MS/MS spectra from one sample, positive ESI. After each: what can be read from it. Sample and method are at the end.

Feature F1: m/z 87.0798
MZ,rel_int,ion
55.054,9999,C4H7+
57.069,1365,C4H9+
69.065,1712,
Result: C5H11O+; most likely C5H10O as [M+H]+. No structure assigned. Likely class: Organooxygen compounds. RT = 13.4 min.
Possible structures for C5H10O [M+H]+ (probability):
- Isovaleraldehyde, CC(C)CC=O, p=0.17
- 2-methylbutanal, CCC(C)C=O, p=0.09
- 2-methyl-3-buten-2-ol, C=CC(C)(C)O, p=0.06
- 2-penten-1-ol, CCC=CCO, p=0.04
- none of these, p=0.64

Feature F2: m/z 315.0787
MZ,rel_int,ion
137.092,789,C4H13N2O3+
138.071,613,
154.094,516,
182.024,6069,
211.067,584,C7H12N2NaO4+
239.116,1748,
253.119,721,
256.139,648,
257.077,9999,
271.119,770,
Result: [M+Na]+ of C10H16N2O8: EDTA, O=C(O)CN(CCN(CC(=O)O)CC(=O)O)CC(=O)O. RT = 3.3 min.
Possible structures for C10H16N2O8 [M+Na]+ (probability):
- EDTA, O=C(O)CN(CCN(CC(=O)O)CC(=O)O)CC(=O)O, p=0.95
- none of these, p=0.05

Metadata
Instrument: LTQ Orbitrap Velos (Thermo Scientific)
Preparation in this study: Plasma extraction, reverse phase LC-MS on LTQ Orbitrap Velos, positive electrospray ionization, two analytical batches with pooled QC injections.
Run type: pooled QC
Data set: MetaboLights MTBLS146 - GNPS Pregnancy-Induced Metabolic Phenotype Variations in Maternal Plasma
Keywords: Homo sapiens
Accession: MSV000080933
